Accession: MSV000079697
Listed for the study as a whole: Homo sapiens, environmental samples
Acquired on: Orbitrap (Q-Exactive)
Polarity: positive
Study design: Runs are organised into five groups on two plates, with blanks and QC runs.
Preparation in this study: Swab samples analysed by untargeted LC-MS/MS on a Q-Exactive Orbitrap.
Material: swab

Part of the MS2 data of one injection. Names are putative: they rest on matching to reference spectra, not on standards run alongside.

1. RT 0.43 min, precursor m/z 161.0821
ABUNDANT (> 25 %) | 93.0452 [C5H5N2+ (loss of C3H4N2)] 120.0558 [C6H6N3+ (loss of C2H3N)] 161.0821 [C8H9N4+ (precursor)]
LESS ABUNDANT (5–25 %) | 79.0297 [C4H3N2+ (loss of C4H6N2)] 92.0500 [C6H6N+ (loss of C2H3N3)] 95.0607 [C5H7N2+ (loss of C3H2N2)] 96.0448 105.0338 108.0559 [C5H6N3+ (loss of C3H3N)] 111.0556 119.0606 [C7H7N2+ (loss of CH2N2)] 121.0643 [C6H7N3+•] 134.0712 [C7H8N3+ (loss of HCN)]
LOW ABUNDANCE (≤ 5 %) | 94.0539 107.0619 136.0522
Call: Ion formula C8H9N4+; adduct and structure open. Confidence 0.97.

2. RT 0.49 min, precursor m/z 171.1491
ABUNDANT (> 25 %) | 89.0714 [C3H9N2O+ (loss of C6H10)] 171.1490 [C9H19N2O+ (precursor)]
LESS ABUNDANT (5–25 %) | 83.0860 [C6H11+ (loss of C3H8N2O)] 111.0444 139.0388
LOW ABUNDANCE (≤ 5 %) | 97.1026 125.0972
Call: C9H19N2O+; most likely C9H18N2O as [M+H]+. No structure assigned. Confidence 0.91.
Ranked candidates for C9H18N2O [M+H]+: 3-Cyclohexyl-1,1-dimethylurea, CN(C)C(=O)NC1CCCCC1: 25%; 1-Cyclohexyl-3-ethylurea, CCNC(=O)NC1CCCCC1: 5%; none of these: 70%

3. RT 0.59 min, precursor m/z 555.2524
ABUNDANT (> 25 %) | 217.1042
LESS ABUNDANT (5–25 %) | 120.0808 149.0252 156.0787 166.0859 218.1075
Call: Unassigned.

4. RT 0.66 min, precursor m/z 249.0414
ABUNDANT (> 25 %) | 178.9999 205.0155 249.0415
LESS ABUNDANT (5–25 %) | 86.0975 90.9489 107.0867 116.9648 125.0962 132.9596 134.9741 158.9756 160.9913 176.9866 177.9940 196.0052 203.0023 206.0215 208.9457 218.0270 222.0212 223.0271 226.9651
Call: No annotation.

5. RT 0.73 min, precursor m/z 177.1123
ABUNDANT (> 25 %) | 97.0651 [C6H9O+ (loss of C2H8O3)] 141.0908 [C8H13O2+ (loss of 2 H2O)]
LESS ABUNDANT (5–25 %) | 81.0704 [C6H9+ (loss of C2H8O4)] 95.0859 [C7H11+ (loss of CH6O4)] 98.0685 119.0492 123.0805 [C8H11O+ (loss of 3 H2O)] 128.9507 135.9451 142.0942 146.9612
LOW ABUNDANCE (≤ 5 %) | 89.0600 [C4H9O2+ (loss of C4H8O2)] 91.0545 [C7H7+ (loss of CH10O4)] 153.9558
Call: C8H17O4+; most likely C8H16O4 as [M+H]+. No structure assigned. Confidence 0.97.
Ranked candidates for C8H16O4 [M+H]+: CC(O)C1(O)CCC(O)OC1C (in silico): 18%; 2,3-Dihydropyrenophorolic acid, CC(O)CCC(O)CCC(=O)O: 4%; none of these: 78%

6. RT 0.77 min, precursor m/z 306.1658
ABUNDANT (> 25 %) | 86.0969 [C5H12N+] 102.0554 [C4H8NO2+] 129.0658 [C5H9N2O2+] 132.1018 [C6H14NO2+] 147.0763 [C5H11N2O3+] 175.0712 [C6H11N2O4+] 219.1337 [C9H19N2O4+ (loss of C3H5NO2)]
LESS ABUNDANT (5–25 %) | 84.0448 [C4H6NO+] 127.0389 [C6H7O3+] 155.0358 157.0620 159.0916 [C10H11N2+] 173.1309 176.0764 183.1158 187.0990 201.1263 229.1199 270.1479 288.1553 [C12H22N3O5+ (loss of H2O)] 289.1209 306.1670 [C12H24N3O6+ (precursor)]
Call: C12H24N3O6+; most likely C12H23N3O6 as [M+H]+. No structure assigned. Class: Polypeptides. Confidence 0.97.
Ranked candidates for C12H23N3O6 [M+H]+: Ser-Ser-Leu, CC(C)CC(NC(=O)C(CO)NC(=O)C(N)CO)C(=O)O: 49%; Ser-Ser-Ile, CCC(C)C(NC(=O)C(CO)NC(=O)C(N)CO)C(=O)O: 10%; none of these: 41%

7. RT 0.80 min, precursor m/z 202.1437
ABUNDANT (> 25 %) | 86.0605 [C4H8NO+] 86.0969 [C5H12N+] 87.0445 [C4H7O2+] 99.0444 [C5H7O2+] 109.0662 132.1019 [C6H14NO2+ (loss of C4H6O)] 184.0968 184.1329 [C10H18NO2+ (loss of H2O)] 202.1467
LESS ABUNDANT (5–25 %) | 81.0704 [C6H9+] 98.0614 101.0600 [C5H9O2+] 104.0709 [C4H10NO2+ (loss of C6H10O)] 111.0443 [C6H7O2+ (loss of C4H13NO)] 116.1074 [C6H14NO+ (loss of C4H6O2)] 125.0614 129.0563 141.0910 [C8H13O2+ (loss of C2H7NO)] 156.1381 [C9H18NO+ (loss of CH2O2)] 166.0883 167.0702 169.0860
Call: C10H20NO3+; most likely C10H19NO3 as [M+H]+. No structure assigned. Confidence 0.95.

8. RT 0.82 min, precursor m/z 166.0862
ABUNDANT (> 25 %) | 120.0809 [C8H10N+ (loss of CH2O2)]
LESS ABUNDANT (5–25 %) | 84.9602 121.0842
LOW ABUNDANCE (≤ 5 %) | 166.0860 [C9H12NO2+ (precursor)]
Call: Ion formula C9H12NO2+; adduct and structure open. Confidence 1.00.

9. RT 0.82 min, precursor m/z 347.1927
ABUNDANT (> 25 %) | 84.0457 86.0970 [C5H12N+] 105.0661 [C3H9N2O2+] 132.1019 [C6H14NO2+] 170.0948 171.0785 [C10H9N3+•] 181.0608 [C8H9N2O3+] 198.0900 [C11H10N4+•] 216.0981 [C8H14N3O4+] 329.1874
LESS ABUNDANT (5–25 %) | 83.0616 101.0724 102.0926 126.0560 [C6H8NO2+] 173.1304 188.1044 199.0739 [C11H9N3O+•] 211.0782 217.0831 [C8H13N2O5+] 219.1373 [C12H17N3O+•] 283.1321 330.1899
Call: C14H27N4O6+; most likely C14H26N4O6 as [M+H]+. No structure assigned. Confidence 0.96.

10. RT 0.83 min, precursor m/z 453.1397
ABUNDANT (> 25 %) | 123.0442 [C7H7O2+] 139.0389 [C7H7O3+] 291.0859 [C15H15O6+]
LESS ABUNDANT (5–25 %) | 140.0438 140.0699 147.0441 [C9H7O2+] 165.0546 [C9H9O3+]
LOW ABUNDANCE (≤ 5 %) | 120.0821 124.0482 292.0935
Call: C21H25O11+; most likely C21H24O11 as [M+H]+. No structure assigned. Class: Flavonoids. Confidence 0.99.
Ranked candidates for C21H24O11 [M+H]+: Catechin 7-O-glucopyranoside, OCC1OC(Oc2cc(O)c3c(c2)OC(c2ccc(O)c(O)c2)C(O)C3)C(O)C(O)C1O: 50%; Catechin-5-O-glucoside, OCC1OC(Oc2cc(O)cc3c2CC(O)C(c2ccc(O)c(O)c2)O3)C(O)C(O)C1O: 17%; Catechin 4'-O-glucopyranoside, OCC1OC(Oc2ccc(C3Oc4cc(O)cc(O)c4CC3O)cc2O)C(O)C(O)C1O: 7%; Catechin 3'-glucoside, OCC1OC(Oc2cc(C3Oc4cc(O)cc(O)c4CC3O)ccc2O)C(O)C(O)C1O: 5%; none of these: 21%

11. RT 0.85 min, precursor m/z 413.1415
ABUNDANT (> 25 %) | 413.1411 [C17H26NaO10+ (precursor)]
LESS ABUNDANT (5–25 %) | 140.0680 250.0809 [C11H15NaO5+•] 251.0885 [C11H16NaO5+]
LOW ABUNDANCE (≤ 5 %) | 82.0356 89.0608 181.0504 [C9H9O4+] 185.0442 [C8H9O5+] 189.0550 [C11H9O3+] 301.1449 358.3583 371.8599 405.2824
Call: C17H26NaO10+; most likely C17H26O10 as [M+Na]+. No structure assigned. Confidence 0.96.
Ranked candidates for C17H26O10 [M+Na]+: COc1cc(CC(O)CO)cc(OC)c1OC1OC(CO)C(O)C(O)C1O: 48%; none of these: 52%

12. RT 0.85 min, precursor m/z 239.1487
ABUNDANT (> 25 %) | 89.0601 [C4H9O2+] 133.0858 [C6H13O3+]
LESS ABUNDANT (5–25 %) | 90.0633 177.1118 [C8H17O4+ (loss of C2H6O2)] 195.1224 [C8H19O5+ (loss of C2H4O)] 239.1484 [C10H23O6+ (precursor)]
Call: Ion formula C10H23O6+; adduct and structure open. Class: Organooxygen compounds. May be an in-source fragment. Confidence 1.00.

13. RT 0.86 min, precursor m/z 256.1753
ABUNDANT (> 25 %) | 89.0602 [C4H9O2+ (piece *CCOCCO)] 133.0859 [C6H13O3+ (piece *CCOCCOCCO)] 239.1486 [C10H23O6+ (loss of NH3)]
LESS ABUNDANT (5–25 %) | 90.0634 134.0892 140.0681 151.0963 [C6H15O4+ (piece *OCCOCCOCCO)] 177.1119 [C8H17O4+ (piece *CCOCCOCCOCCO)] 240.1519
LOW ABUNDANCE (≤ 5 %) | 195.1225 [C8H19O5+ (piece *OCCOCCOCCOCCO)]
Call: Best structure, with high confidence: pentaethylene glycol, OCCOCCOCCOCCOCCO (C10H22O6, [M+NH4]+). Class: Organooxygen compounds. Confidence 0.91.
Ranked candidates for C10H22O6 [M+NH4]+: pentaethylene glycol, OCCOCCOCCOCCOCCO: 91%; none of these: 9%

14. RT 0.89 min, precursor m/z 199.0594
ABUNDANT (> 25 %) | 95.0495 [C6H7O+] 123.0442 [C7H7O2+ (loss of C2H4O3)] 140.0467 [C7H8O3+•] 155.0701 [C8H11O3+ (loss of CO2)]
LESS ABUNDANT (5–25 %) | 93.0704 99.0444 109.0651 128.9507 135.0803 135.9470 139.0753 141.0525 146.9612 158.9611 163.0751 164.0725 181.0497 [C9H9O4+ (loss of H2O)] 181.0883 194.9429
LOW ABUNDANCE (≤ 5 %) | 100.0760 153.0931 199.0606 [C9H11O5+ (precursor)]
Call: Level 3: C9H10O5 | [M+H]+ | Syringic acid or isomer | COc1cc(C(=O)O)cc(OC)c1O. Compound class: Benzenoids > Benzene and substituted derivatives.

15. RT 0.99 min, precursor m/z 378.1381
ABUNDANT (> 25 %) | 140.0466 [C7H8O3+•] 155.0702 [C8H11O3+] 199.0599 [C9H11O5+] 261.1302
LESS ABUNDANT (5–25 %) | 85.0288 [C4H5O2+] 95.0496 [C6H7O+] 97.0297 123.0440 [C7H7O2+] 140.0681 156.0738 180.0889 181.0492 [C9H9O4+] 200.0663 262.1387
LOW ABUNDANCE (≤ 5 %) | 145.0510
Call: Glucosyringic acid, COc1cc(C(=O)O)cc(OC)c1OC1OC(CO)C(O)C(O)C1O or a close isomer (C15H20O10, [M+NH4]+). Class: Tannins. Confidence 0.93.
Ranked candidates for C15H20O10 [M+NH4]+: Glucosyringic acid, COc1cc(C(=O)O)cc(OC)c1OC1OC(CO)C(O)C(O)C1O: 40%; Benzoic acid + 1O, 2MeO, O-Hex, COc1cc(C(=O)OC2OC(CO)C(O)C(O)C2O)cc(OC)c1O: 12%; none of these: 48%

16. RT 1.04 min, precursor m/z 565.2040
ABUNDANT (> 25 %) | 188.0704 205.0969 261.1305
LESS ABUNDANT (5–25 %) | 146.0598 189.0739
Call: No confident match or formula.

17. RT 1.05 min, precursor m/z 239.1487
ABUNDANT (> 25 %) | 89.0602 [C4H9O2+] 133.0859 [C6H13O3+]
LESS ABUNDANT (5–25 %) | 90.0634 239.1485 [C10H23O6+ (precursor)]
LOW ABUNDANCE (≤ 5 %) | 177.1120 [C8H17O4+ (loss of C2H6O2)]
Call: Ion formula C10H23O6+; adduct and structure open. Class: Organooxygen compounds. May be an in-source fragment. Confidence 1.00.

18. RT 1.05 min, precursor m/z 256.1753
ABUNDANT (> 25 %) | 89.0601 [C4H9O2+ (piece *CCOCCO)] 133.0859 [C6H13O3+ (piece *CCOCCOCCO)] 239.1486 [C10H23O6+ (loss of NH3)]
LESS ABUNDANT (5–25 %) | 134.0892 151.0963 [C6H15O4+ (piece *OCCOCCOCCO)] 177.1119 [C8H17O4+ (piece *CCOCCOCCOCCO)] 240.1519
LOW ABUNDANCE (≤ 5 %) | 90.0634 195.1225 [C8H19O5+ (piece *OCCOCCOCCOCCO)]
Call: Best structure, with high confidence: pentaethylene glycol, OCCOCCOCCOCCOCCO (C10H22O6, [M+NH4]+). Class: Organooxygen compounds. Confidence 0.91.
Ranked candidates for C10H22O6 [M+NH4]+: pentaethylene glycol, OCCOCCOCCOCCOCCO: 91%; none of these: 9%

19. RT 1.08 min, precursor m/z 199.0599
ABUNDANT (> 25 %) | 95.0495 [C6H7O+] 140.0466 [C7H8O3+•] 155.0700 [C8H11O3+ (loss of CO2)]
LESS ABUNDANT (5–25 %) | 123.0441 [C7H7O2+ (loss of C2H4O3)] 128.9507 141.0520 146.9613 153.0928 181.0492 [C9H9O4+ (loss of H2O)]
LOW ABUNDANCE (≤ 5 %) | 84.9610 100.0760 109.0662 158.9610 194.9463 199.0603 [C9H11O5+ (precursor)]
Call: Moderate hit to Syringic acid, c1(OC)cc(C(=O)O)cc(OC)c1O; C9H10O5 as [M+H]+. The formula is firmer than the structure. (Benzene and substituted derivatives)

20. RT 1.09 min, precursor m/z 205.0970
ABUNDANT (> 25 %) | 146.0598 [C9H8NO+ (loss of C2H5NO)] 188.0702 [C11H10NO2+ (loss of NH3)]
LESS ABUNDANT (5–25 %) | 118.0652 [C8H8N+ (loss of C3H5NO2)] 144.0806 [C10H10N+ (loss of CH3NO2)] 147.0632 159.0914 [C10H11N2+ (loss of CH2O2)] 189.0736
LOW ABUNDANCE (≤ 5 %) | 132.0807 [C9H10N+ (loss of C2H3NO2)]
Call: Putatively Tryptophan (C11H12N2O2, [M+H]+): c12ccccc1c(CC(N)C(=O)O)c[nH]2 Ambiguous: O=C(O)CNCc1c[nH]c2ccccc12 fits too. (Organoheterocyclic compounds / Indoles and derivatives) Possibly an in-source product of 16.

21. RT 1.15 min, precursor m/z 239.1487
ABUNDANT (> 25 %) | 89.0601 [C4H9O2+] 133.0858 [C6H13O3+]
LESS ABUNDANT (5–25 %) | 90.0634 195.1224 [C8H19O5+ (loss of C2H4O)] 239.1481 [C10H23O6+ (precursor)]
LOW ABUNDANCE (≤ 5 %) | 151.0963 [C6H15O4+ (loss of C4H8O2)] 177.1119 [C8H17O4+ (loss of C2H6O2)]
Call: Ion formula C10H23O6+; adduct and structure open. Class: Organooxygen compounds. May be an in-source fragment. Confidence 1.00.

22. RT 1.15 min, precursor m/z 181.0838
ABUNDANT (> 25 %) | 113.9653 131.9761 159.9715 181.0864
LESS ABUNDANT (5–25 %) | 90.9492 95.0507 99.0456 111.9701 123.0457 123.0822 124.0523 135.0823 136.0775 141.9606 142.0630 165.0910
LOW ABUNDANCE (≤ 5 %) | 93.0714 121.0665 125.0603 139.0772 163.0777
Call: Unknown.

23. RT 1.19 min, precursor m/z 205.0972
ABUNDANT (> 25 %) | 146.0599 [C9H8NO+ (loss of C2H5NO)] 188.0704 [C11H10NO2+ (loss of NH3)]
LESS ABUNDANT (5–25 %) | 118.0652 [C8H8N+ (loss of C3H5NO2)] 144.0807 [C10H10N+ (loss of CH3NO2)] 147.0633 159.0915 [C10H11N2+ (loss of CH2O2)] 189.0737
Call: C11H12N2O2, seen as [M+H]+. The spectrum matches Tryptophan, NC(Cc1c[nH]c2ccccc12)C(=O)O (MSI level 2). Could also be O=C(O)CNCc1c[nH]c2ccccc12. Compound class: Organoheterocyclic compounds / Indoles and derivatives.

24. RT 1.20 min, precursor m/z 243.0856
ABUNDANT (> 25 %) | 140.0466 [C7H8O3+•] 155.0701 [C8H11O3+ (loss of C3H4O3)] 181.0493 [C9H9O4+ (loss of C2H6O2)] 193.0494 [C10H9O4+ (loss of CH6O2)] 207.0652 [C11H11O4+ (loss of 2 H2O)] 243.0890 [C11H15O6+ (precursor)]
LESS ABUNDANT (5–25 %) | 86.0978 95.0498 [C6H7O+] 102.0917 109.0663 123.0443 [C7H7O2+] 133.0302 137.0598 [C8H9O2+] 156.0757 165.0547 [C9H9O3+ (loss of C2H6O3)] 179.0701 [C10H11O3+ (loss of CH2O2 + H2O)] 193.1384 195.0680 197.0836 215.0590 225.0755 [C11H13O5+ (loss of H2O)] 233.0729
Call: C11H15O6+; most likely C11H14O6 as [M+H]+. No structure assigned. Class: Organooxygen compounds. Confidence 0.96.
Ranked candidates for C11H14O6 [M+H]+: 2,3-dihydroxy-1-(4-hydroxy-3,5-dimethoxyphenyl)propan-1-one, COc1cc(C(=O)C(O)CO)cc(OC)c1O: 48%; methyl 2-hydroxy-2-(4-hydroxy-3,5-dimethoxyphenyl)acetate, COC(=O)C(O)c1cc(OC)c(O)c(OC)c1: 4%; none of these: 48%

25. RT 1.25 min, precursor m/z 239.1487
ABUNDANT (> 25 %) | 89.0601 [C4H9O2+] 133.0859 [C6H13O3+]
LESS ABUNDANT (5–25 %) | 151.0964 [C6H15O4+ (loss of C4H8O2)] 195.1224 [C8H19O5+ (loss of C2H4O)] 239.1482 [C10H23O6+ (precursor)]
LOW ABUNDANCE (≤ 5 %) | 90.0634 134.0891 177.1119 [C8H17O4+ (loss of C2H6O2)]
Call: Ion formula C10H23O6+; adduct and structure open. Class: Organooxygen compounds. May be an in-source fragment. Confidence 1.00.
